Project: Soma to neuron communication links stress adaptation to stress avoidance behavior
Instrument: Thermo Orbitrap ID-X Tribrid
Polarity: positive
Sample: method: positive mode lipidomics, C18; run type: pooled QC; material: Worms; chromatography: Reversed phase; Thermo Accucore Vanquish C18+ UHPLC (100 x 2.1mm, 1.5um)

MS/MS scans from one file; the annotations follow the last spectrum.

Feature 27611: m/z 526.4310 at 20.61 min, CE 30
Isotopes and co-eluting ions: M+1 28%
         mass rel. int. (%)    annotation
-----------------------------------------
       89.060           100
      133.086            89
       88.112            33
      177.112            26
      327.201            25   C14H31O8+
      102.127            12
      426.357             9  C25H48NO4+
Feature 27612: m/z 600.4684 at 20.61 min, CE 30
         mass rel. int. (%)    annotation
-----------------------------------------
       89.060           100     C4H9O2+
      133.085            95    C6H13O3+
      177.113            27
       88.112            25
      102.127            22
      342.090            18
      111.965            16
      459.255            16
      138.081            14
Feature 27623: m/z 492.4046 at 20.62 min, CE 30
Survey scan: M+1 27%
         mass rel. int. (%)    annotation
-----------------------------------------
      102.127           100     C6H16N+
       88.112            10     C5H14N+
Feature 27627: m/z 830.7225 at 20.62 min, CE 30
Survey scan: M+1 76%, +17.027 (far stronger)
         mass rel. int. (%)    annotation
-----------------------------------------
      545.455           100   C35H61O4+
      575.502            79   C37H67O4+
       95.085            55      C7H11+
      547.472            55   C35H63O4+
      121.101            42      C9H13+
       93.069            41       C7H9+
      563.506            40
Feature 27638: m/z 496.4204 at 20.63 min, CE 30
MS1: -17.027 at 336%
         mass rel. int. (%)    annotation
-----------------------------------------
       89.059           100
      133.086            99
      283.175            35   C12H27O7+
       88.112            34
      177.113            22
      404.220            16
      180.895            15
      146.920            15
Feature 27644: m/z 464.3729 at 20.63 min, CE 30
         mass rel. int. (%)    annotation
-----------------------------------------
       74.096           100     C4H12N+
       88.112            57     C5H14N+
      102.128            37     C6H16N+
      350.714            13
Feature 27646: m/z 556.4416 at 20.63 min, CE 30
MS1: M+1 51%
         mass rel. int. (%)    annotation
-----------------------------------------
      133.086           100    C6H13O3+
       89.059            71     C4H9O2+
       88.112            31
      371.229            26
      102.128            19
      106.915            11
Feature 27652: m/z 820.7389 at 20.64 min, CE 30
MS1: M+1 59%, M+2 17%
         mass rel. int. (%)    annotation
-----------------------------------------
      561.487           100   C36H65O4+
      523.472            46   C33H63O4+
       95.085            25      C7H11+
      521.456            21   C33H61O4+
      549.488            17   C35H65O4+
      109.101            17      C8H13+
      535.471            16   C34H63O4+
       97.101            12      C7H13+
      123.117            12      C9H15+
      111.117             8      C8H15+
      562.490             8
      533.456             8   C34H61O4+
      121.101             7      C9H13+
      137.132             7     C10H17+
Feature 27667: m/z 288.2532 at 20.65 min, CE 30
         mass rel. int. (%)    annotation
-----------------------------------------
      106.086           100   C4H12NO2+
       88.076            48    C4H10NO+
      288.254            22 C16H34NO3+ (precursor)
      227.199            19 C14H27O2+ (C2H7NO lost)
       51.069            11
      195.930            11
      229.236            10
Feature 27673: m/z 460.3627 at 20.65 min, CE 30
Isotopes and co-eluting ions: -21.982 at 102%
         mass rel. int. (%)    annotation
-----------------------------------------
       88.112           100
      102.127            96
      159.066            62    C7H11O4+
      383.314            51 C23H43O4+ (C2H7NO2 lost)
      119.086            31      C9H11+
      409.964            19
      384.039            17
Feature 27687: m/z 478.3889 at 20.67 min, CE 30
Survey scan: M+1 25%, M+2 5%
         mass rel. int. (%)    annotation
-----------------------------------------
       88.112           100     C5H14N+
Feature 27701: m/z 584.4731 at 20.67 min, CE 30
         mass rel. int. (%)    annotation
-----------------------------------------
      133.086           100    C6H13O3+
       89.059            66     C4H9O2+
       88.112            32
      177.113            25    C8H17O4+
      102.127            19
      112.928            18
       85.902            15
Feature 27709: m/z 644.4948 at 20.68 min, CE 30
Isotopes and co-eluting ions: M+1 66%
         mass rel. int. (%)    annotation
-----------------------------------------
       89.060           100     C4H9O2+
      133.086            79    C6H13O3+
      177.112            32    C8H17O4+
       88.112            26
       98.014            20
      204.119            18
      465.136            16
Feature 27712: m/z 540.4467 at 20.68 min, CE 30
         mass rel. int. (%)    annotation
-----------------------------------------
      133.086           100
       89.060            81
       88.112            52
      327.200            22   C14H31O8+
      177.113            17
      105.043            14
       88.026            13
Feature 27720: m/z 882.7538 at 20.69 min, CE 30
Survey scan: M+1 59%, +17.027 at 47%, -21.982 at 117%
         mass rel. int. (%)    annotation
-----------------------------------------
      563.503           100   C36H67O4+
      201.164            31     C15H21+
       95.085            30      C7H11+
      131.085            25     C10H11+
      313.274            22   C19H37O3+
      109.101            21      C8H13+
      597.489            19
      121.101            18      C9H13+
      117.070            18       C9H9+
      325.274            18   C20H37O3+
      159.117            17     C12H15+
      145.101            16     C11H13+
      135.117            16     C10H15+
      119.085            16      C9H11+
Feature 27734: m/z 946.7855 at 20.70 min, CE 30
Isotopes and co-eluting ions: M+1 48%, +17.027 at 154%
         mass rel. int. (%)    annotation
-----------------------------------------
      341.306           100   C24H39N+•
      627.540            63
      131.085            60     C10H11+
      119.086            56      C9H11+
      105.070            55       C8H9+
      109.101            54      C8H13+
      201.164            52     C15H21+
      117.070            49       C9H9+
      625.520            47  C44H67NO+•
      203.181            46
      121.101            45      C9H13+
      133.101            40     C10H13+
      633.551            39
      102.127            35
Feature 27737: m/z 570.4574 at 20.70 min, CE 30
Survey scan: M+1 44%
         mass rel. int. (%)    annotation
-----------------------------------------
       89.059           100     C4H9O2+
      133.086            92    C6H13O3+
      177.112            37    C8H17O4+
      371.229            23
       88.112            15
      102.127            12
      193.233            10
      283.178             9
Feature 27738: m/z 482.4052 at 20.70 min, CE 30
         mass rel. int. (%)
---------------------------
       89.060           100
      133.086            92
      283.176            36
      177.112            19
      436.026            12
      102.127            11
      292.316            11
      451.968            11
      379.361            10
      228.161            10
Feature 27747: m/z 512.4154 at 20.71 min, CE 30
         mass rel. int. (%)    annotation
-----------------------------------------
       89.059           100     C4H9O2+
      133.086            89    C6H13O3+
       88.112            46
      327.200            40
      177.113            25
      102.128            19
      452.445            16
      232.092            14
Feature 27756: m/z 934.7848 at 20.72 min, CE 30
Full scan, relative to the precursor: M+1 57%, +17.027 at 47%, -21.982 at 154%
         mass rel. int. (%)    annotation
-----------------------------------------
      615.534           100   C40H71O4+
      201.163            38     C15H21+
      353.305            29   C22H41O3+
      109.101            29      C8H13+
      131.085            25     C10H11+
      135.116            25     C10H15+
      133.101            23     C10H13+
      121.101            23      C9H13+
      119.085            23      C9H11+
      621.488            23   C41H65O4+
      107.085            22      C8H11+
      105.070            21       C8H9+
      337.273            21   C21H37O3+
      145.101            20     C11H13+

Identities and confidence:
27611 (526.4310): The ion is C27H60NO8+. Likely class: Organooxygen compounds. Estimated probability 0.99.
27612 (600.4684): The ion is C30H66NO10+. Likely class: Organooxygen compounds.
27623 (492.4046): Ion formula probably C30H54NO4+. Estimated probability 0.65.
27627 (830.7225): Level 3: TG 49:4 | C52H92O6 | [M+NH4]+.
27638 (496.4204): The ion is C26H58NO7+. Estimated probability 0.92.
27644 (464.3729): The ion is C28H50NO4+. Estimated probability 0.98.
27646 (556.4416): The ion is C28H62NO9+. Likely class: Organooxygen compounds. Estimated probability 1.00.
27652 (820.7389): Level 3: TG 48:2 | C51H94O6 | [M+NH4]+.
27667 (288.2532): [M+H]+ of C16H33NO3: Lauryl diethanolamide, CCCCCCCCCCCC(=O)N(CCO)CCO, or an isomer much like it. Likely class: Fatty Acyls.
Candidates for C16H33NO3 [M+H]+, with the chance of each: Lauryl diethanolamide, CCCCCCCCCCCC(=O)N(CCO)CCO, p=16%; other, p=84%
27673 (460.3627): The ion is C25H50NO6+. Estimated probability 0.96.
27687 (478.3889): The ion is C29H52NO4+. Likely class: Steroids and steroid derivatives. Estimated probability 0.93.
27701 (584.4731): The ion is C30H66NO9+. Likely class: Organooxygen compounds. Estimated probability 0.97.
27709 (644.4948): The ion is C32H70NO11+. Likely class: Organooxygen compounds.
27712 (540.4467): The ion is C28H62NO8+. Likely class: Organooxygen compounds.
27720 (882.7538): Ion formula probably C56H100NO6+.
27734 (946.7855): The ion is C61H104NO6+. Likely class: Glycerolipids. Estimated probability 0.94.
27737 (570.4574): Ion C29H64NO9+, likely [M+NH4]+ of C29H60O9; structure open. Likely class: Organooxygen compounds.
Candidates for C29H60O9 [M+NH4]+, with the chance of each: CCCCCCCCCCCC(C)OCCOCCOCCOCCOCCOCCOCCOCCO, p=26%; CCCCCCCCCCCCCOCCOCCOCCOCCOCCOCCOCCOCCO, p=14%; CCCCCCCCCCC(CC)OCCOCCOCCOCCOCCOCCOCCOCCO (in silico), p=4%; CCCCCCC(CCCCCC)OCCOCCOCCOCCOCCOCCOCCOCCO (in silico), p=3%; other, p=53%
27738 (482.4052): Ion C25H56NO7+, likely [M+NH4]+ of C25H52O7; structure open. Likely class: Organooxygen compounds. Estimated probability 0.91.
Candidates for C25H52O7 [M+NH4]+, with the chance of each: CCCCCCCCCCCCCOCCOCCOCCOCCOCCOCCO, p=28%; CCCCCCCCCCCC(C)OCCOCCOCCOCCOCCOCCO (in silico), p=6%; other, p=66%
27747 (512.4154): The ion is C26H58NO8+. Likely class: Organooxygen compounds. Estimated probability 0.99.
27756 (934.7848): Ion C60H104NO6+, likely [M+NH4]+ of C60H100O6; structure open. Likely class: Glycerolipids. Estimated probability 0.99.
